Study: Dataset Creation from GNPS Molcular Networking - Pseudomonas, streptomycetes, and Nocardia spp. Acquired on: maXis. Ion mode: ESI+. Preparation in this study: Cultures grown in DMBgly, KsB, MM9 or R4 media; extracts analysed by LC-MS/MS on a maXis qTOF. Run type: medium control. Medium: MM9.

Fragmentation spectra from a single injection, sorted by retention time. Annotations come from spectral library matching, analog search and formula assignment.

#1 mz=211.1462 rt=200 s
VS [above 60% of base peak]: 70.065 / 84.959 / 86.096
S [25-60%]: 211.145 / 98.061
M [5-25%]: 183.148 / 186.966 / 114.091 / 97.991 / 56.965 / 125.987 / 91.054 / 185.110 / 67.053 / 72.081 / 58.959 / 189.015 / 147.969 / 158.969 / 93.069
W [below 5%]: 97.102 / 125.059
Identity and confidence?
The ion is C11H19N2O2+. Likely class: Carboxylic acids and derivatives.
Candidates, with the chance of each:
0.26 Cyclo(proline-leucine), CC(C)CC1NC(=O)C2CCCN2C1=O as [M+H]+
0.11 Pro-ile, CCC(C)C(NC(=O)C1CCCN1)C(=O)O as [M+H-H2O]+
0.63 not listed
Fragment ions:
211.145 = precursor
114.091 = C6H12NO+ (loss of C5H7NO)
98.061 = C5H8NO+
93.069 = C7H9+
91.054 = C7H7+
86.096 = C5H12N+
72.081 = C4H10N+
70.065 = C4H8N+
67.053 = C5H7+

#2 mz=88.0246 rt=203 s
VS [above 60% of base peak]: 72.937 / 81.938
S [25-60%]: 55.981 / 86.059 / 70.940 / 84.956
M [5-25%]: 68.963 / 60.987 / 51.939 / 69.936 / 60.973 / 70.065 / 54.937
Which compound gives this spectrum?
Unknown.

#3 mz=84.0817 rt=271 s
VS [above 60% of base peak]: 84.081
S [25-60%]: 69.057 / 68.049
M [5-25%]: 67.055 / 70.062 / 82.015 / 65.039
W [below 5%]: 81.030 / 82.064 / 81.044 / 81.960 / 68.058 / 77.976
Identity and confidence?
The ion is C5H10N+. Possibly formed in the source.
Fragment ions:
84.081 = precursor
68.049 = C4H6N+ (loss of CH4)
67.055 = C5H7+ (loss of NH3)

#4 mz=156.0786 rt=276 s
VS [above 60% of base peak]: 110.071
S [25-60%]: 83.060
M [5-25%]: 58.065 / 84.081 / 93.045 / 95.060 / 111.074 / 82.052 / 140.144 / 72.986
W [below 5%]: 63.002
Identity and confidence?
C6H9N3O2, [M+H]+: histidine or an isomer (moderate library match). NC(Cc1cnc[nH]1)C(=O)O. Class: Organic acids and derivatives > Carboxylic acids and derivatives.
Fragment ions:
110.071 = C5H8N3+ (loss of CH2O2)
95.060 = C5H7N2+ (loss of CH3NO2)
93.045 = C5H5N2+ (loss of CH5NO2)
83.060 = C4H7N2+ (loss of C2H3NO2)

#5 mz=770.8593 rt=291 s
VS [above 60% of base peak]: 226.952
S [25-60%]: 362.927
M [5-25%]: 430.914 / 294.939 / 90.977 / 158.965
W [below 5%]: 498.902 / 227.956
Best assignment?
No annotation.

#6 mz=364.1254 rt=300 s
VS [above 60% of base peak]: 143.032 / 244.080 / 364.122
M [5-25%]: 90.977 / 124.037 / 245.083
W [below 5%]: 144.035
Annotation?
C12H23NNaO10+; most likely C12H23NO10 as [M+Na]+. No structure assigned.
Fragment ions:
364.122 = precursor
244.080 = C8H15NNaO6+
143.032 = C4H8NaO4+
124.037 = C4H7NNaO2+

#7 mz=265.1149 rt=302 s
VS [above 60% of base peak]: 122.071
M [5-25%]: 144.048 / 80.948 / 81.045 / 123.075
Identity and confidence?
The ion is C12H17N4OS+. Likely class: Diazines.
Fragment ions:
144.048 = C6H10NOS+
122.071 = C6H8N3+
81.045 = C4H5N2+

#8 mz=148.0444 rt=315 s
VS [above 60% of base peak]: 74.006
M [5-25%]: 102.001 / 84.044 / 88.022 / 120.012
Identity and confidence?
The ion is C5H10NO2S+. Likely class: Carboxylic acids and derivatives.
Candidates, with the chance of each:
0.21 thiomorpholine-3-carboxylic acid, O=C(O)C1CSCCN1 as [M+H]+
0.16 Hydroxyethylcysteine, NC(CSCCO)C(=O)O as [M+H-H2O]+
0.63 not listed
Fragment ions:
120.012 = C3H6NO2S+ (loss of C2H4)
102.001 = C3H4NOS+ (loss of C2H6O)
88.022 = C3H6NS+ (loss of C2H4O2)
84.044 = C4H6NO+ (loss of CH4OS)
74.006 = C2H4NS+ (loss of C3H6O2)

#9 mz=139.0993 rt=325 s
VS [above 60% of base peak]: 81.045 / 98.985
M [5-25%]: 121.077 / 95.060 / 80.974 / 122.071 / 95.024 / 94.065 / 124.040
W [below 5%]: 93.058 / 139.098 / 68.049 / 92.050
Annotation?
The ion is C6H11N4+. Possibly formed in the source.
Fragment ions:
139.098 = precursor
122.071 = C6H8N3+ (loss of NH3)
95.060 = C5H7N2+ (loss of CH4N2)
81.045 = C4H5N2+ (loss of C2H6N2)
68.049 = C4H6N+ (loss of C2H5N3)

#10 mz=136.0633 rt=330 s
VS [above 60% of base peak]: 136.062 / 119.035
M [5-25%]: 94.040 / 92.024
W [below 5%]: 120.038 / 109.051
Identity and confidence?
[M+H]+, C5H5N5, Nc1ncnc2[nH]cnc12, Adenine [level 2]. Belongs to Organoheterocyclic compounds > Imidazopyrimidines.
Fragment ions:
136.062 = precursor
119.035 = C5H3N4+ (loss of NH3)
109.051 = C4H5N4+ (loss of HCN)
94.040 = C4H4N3+ (loss of CH2N2)
92.024 = C4H2N3+ (loss of CH4N2)

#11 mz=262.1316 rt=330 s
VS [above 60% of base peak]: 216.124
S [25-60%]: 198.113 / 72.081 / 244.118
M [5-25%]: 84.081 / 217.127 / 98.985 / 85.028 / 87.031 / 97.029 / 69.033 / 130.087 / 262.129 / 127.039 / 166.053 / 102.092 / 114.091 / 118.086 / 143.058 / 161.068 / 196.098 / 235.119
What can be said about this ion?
The ion is C11H20NO6+. Likely class: Carboxylic acids and derivatives.
Fragment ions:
262.129 = precursor
244.118 = C11H18NO5+ (loss of H2O)
235.119 = C10H19O6+ (loss of HCN)
216.124 = C10H18NO4+ (loss of CH2O2)
198.113 = C10H16NO3+ (loss of CH2O2 + H2O)
196.098 = C10H14NO3+ (loss of CH6O3)
130.087 = C6H12NO2+
127.039 = C6H7O3+
118.086 = C5H12NO2+
114.091 = C6H12NO+
102.092 = C5H12NO+
97.029 = C5H5O2+
85.028 = C4H5O2+
84.081 = C5H10N+
72.081 = C4H10N+
69.033 = C4H5O+

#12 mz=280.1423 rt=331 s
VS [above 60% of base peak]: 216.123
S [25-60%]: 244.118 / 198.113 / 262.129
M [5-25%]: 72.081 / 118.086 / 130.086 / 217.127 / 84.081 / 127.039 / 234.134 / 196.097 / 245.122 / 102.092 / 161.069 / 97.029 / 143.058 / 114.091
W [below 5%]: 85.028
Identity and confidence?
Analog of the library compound (CC(C)(C)C(N)C(=O)OCC(=O)C(O)C(O)C(O)CO); mass difference -14.0157, -CH2. Ion C11H22NO7+, neutral C11H21NO7. Probably one CH2 fewer (demethylated form or lower homolog); the site is not known. The formula is firmer than the structure.
Fragment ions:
244.118 = C11H18NO5+ (loss of 2 H2O)
234.134 = C10H20NO5+ (loss of CH2O2)
216.123 = C10H18NO4+ (loss of CH2O2 + H2O)
198.113 = C10H16NO3+ (loss of CH6O4)
196.097 = C10H14NO3+ (loss of CH8O4)
130.086 = C6H12NO2+
118.086 = C5H12NO2+
114.091 = C6H12NO+
102.092 = C5H12NO+
97.029 = C5H5O2+
85.028 = C4H5O2+
84.081 = C5H10N+
72.081 = C4H10N+

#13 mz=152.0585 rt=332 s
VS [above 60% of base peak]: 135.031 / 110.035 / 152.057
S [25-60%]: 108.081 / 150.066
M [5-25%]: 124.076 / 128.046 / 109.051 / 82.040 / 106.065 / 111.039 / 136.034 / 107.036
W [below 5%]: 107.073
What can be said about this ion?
The ion is C5H6N5O+. Likely class: Imidazopyrimidines.
Fragment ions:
152.057 = precursor
135.031 = C5H3N4O+ (loss of NH3)
110.035 = C4H4N3O+ (loss of CH2N2)
109.051 = C4H5N4+ (loss of HNCO)
107.036 = C4H3N4+ (loss of CH3NO)
82.040 = C3H4N3+ (loss of C2H2N2O)

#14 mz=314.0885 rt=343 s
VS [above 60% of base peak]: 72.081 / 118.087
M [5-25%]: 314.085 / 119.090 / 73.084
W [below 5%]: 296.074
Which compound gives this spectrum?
The ion is C11H17NNaO8+. This ion alone may not settle the call.
Fragment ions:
314.085 = precursor
296.074 = C11H15NNaO7+ (loss of H2O)
118.087 = C5H12NO2+
72.081 = C4H10N+

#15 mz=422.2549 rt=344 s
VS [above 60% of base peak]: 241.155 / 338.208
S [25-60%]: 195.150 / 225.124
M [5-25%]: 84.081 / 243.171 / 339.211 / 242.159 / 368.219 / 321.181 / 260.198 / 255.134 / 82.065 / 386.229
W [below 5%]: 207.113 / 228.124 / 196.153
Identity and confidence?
C18H36N3O8+; most likely C18H35N3O8 as [M+H]+. No structure assigned. Likely class: Carboxylic acids and derivatives.
Fragment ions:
386.229 = C18H32N3O6+ (loss of 2 H2O)
368.219 = C18H30N3O5+ (loss of 3 H2O)
338.208 = C17H28N3O4+ (loss of CH8O4)
321.181 = C17H25N2O4+
260.198 = C12H26N3O3+
243.171 = C12H23N2O3+
241.155 = C12H21N2O3+
228.124 = C11H18NO4+
225.124 = C11H17N2O3+
207.113 = C11H15N2O2+
195.150 = C11H19N2O+
84.081 = C5H10N+
82.065 = C5H8N+

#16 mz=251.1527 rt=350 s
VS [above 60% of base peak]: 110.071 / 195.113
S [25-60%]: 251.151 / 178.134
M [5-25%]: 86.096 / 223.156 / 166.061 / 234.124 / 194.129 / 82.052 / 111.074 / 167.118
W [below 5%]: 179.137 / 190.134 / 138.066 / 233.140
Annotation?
The ion is C12H19N4O2+. Likely class: Carboxylic acids and derivatives.
Fragment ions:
251.151 = precursor
234.124 = C12H16N3O2+ (loss of NH3)
233.140 = C12H17N4O+ (loss of H2O)
223.156 = C11H19N4O+ (loss of CO)
195.113 = C10H15N2O2+ (loss of C2H4N2)
194.129 = C10H16N3O+ (loss of C2H3NO)
190.134 = C11H16N3+ (loss of CH3NO2)
178.134 = C10H16N3+ (loss of C2H3NO2)
167.118 = C9H15N2O+ (loss of C3H4N2O)
166.061 = C7H8N3O2+ (loss of C5H11N)
138.066 = C6H8N3O+
110.071 = C5H8N3+
86.096 = C5H12N+

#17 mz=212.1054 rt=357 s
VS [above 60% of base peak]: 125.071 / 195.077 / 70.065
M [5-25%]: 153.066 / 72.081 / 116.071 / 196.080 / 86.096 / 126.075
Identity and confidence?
C9H14N3O3+; most likely C9H13N3O3 as [M+H]+. No structure assigned. Likely class: Carboxylic acids and derivatives.
Candidates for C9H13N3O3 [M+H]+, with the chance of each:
0.12 NC(=O)CC1NC(=O)C2CCCN2C1=O (in silico)
0.88 not listed
Fragment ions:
195.077 = C9H11N2O3+ (loss of NH3)
153.066 = C7H9N2O2+ (loss of C2H5NO)
125.071 = C6H9N2O+ (loss of C3H5NO2)
116.071 = C5H10NO2+ (loss of C4H4N2O)
86.096 = C5H12N+
72.081 = C4H10N+
70.065 = C4H8N+

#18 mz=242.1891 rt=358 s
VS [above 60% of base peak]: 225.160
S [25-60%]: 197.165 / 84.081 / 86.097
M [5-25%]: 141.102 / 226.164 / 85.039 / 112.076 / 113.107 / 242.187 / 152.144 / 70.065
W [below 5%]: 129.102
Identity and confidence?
C12H24N3O2+; most likely C12H23N3O2 as [M+H]+. No structure assigned.
Candidates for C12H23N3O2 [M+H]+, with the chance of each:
0.23 3-(4-aminobutyl)-6-(2-methylpropyl)piperazine-2,5-dione, CC(C)CC1NC(=O)C(CCCCN)NC1=O
0.10 3-(4-aminobutyl)-6-[(2S)-butan-2-yl]piperazine-2,5-dione, CCC(C)C1NC(=O)C(CCCCN)NC1=O (in silico)
0.67 not listed
Fragment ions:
242.187 = precursor
225.160 = C12H21N2O2+ (loss of NH3)
197.165 = C11H21N2O+ (loss of CH3NO)
152.144 = C10H18N+ (loss of C2H6N2O2)
141.102 = C7H13N2O+
129.102 = C6H13N2O+
113.107 = C6H13N2+
112.076 = C6H10NO+
86.097 = C5H12N+
85.039 = C3H5N2O+
84.081 = C5H10N+
70.065 = C4H8N+

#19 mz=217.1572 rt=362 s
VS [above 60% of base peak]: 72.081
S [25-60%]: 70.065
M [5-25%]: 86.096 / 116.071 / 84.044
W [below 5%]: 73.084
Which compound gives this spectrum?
C10H21N2O3+; most likely C10H20N2O3 as [M+H]+. No structure assigned. Likely class: Carboxylic acids and derivatives.
Candidates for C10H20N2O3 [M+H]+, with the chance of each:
0.16 Valylvaline, CC(C)C(N)C(=O)NC(C(=O)O)C(C)C
0.84 not listed
Fragment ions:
116.071 = C5H10NO2+
86.096 = C5H12N+
84.044 = C4H6NO+
72.081 = C4H10N+
70.065 = C4H8N+

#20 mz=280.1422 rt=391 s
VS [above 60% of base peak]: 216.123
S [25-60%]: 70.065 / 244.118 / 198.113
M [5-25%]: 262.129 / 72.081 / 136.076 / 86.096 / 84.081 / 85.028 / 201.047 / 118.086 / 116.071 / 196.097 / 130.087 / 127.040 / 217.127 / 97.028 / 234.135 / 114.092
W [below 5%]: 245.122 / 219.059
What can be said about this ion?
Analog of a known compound (CC(C)(C)C(N)C(=O)OCC(=O)C(O)C(O)C(O)CO); mass difference -14.0157, -CH2. That gives C11H21NO7 ([M+H]+). Treat the relationship as a lead only.
Fragment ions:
262.129 = C11H20NO6+ (loss of H2O)
244.118 = C11H18NO5+ (loss of 2 H2O)
216.123 = C10H18NO4+ (loss of CH2O2 + H2O)
198.113 = C10H16NO3+ (loss of CH6O4)
196.097 = C10H14NO3+ (loss of CH8O4)
130.087 = C6H12NO2+
118.086 = C5H12NO2+
114.092 = C6H12NO+
97.028 = C5H5O2+
86.096 = C5H12N+
85.028 = C4H5O2+
84.081 = C5H10N+
72.081 = C4H10N+
70.065 = C4H8N+
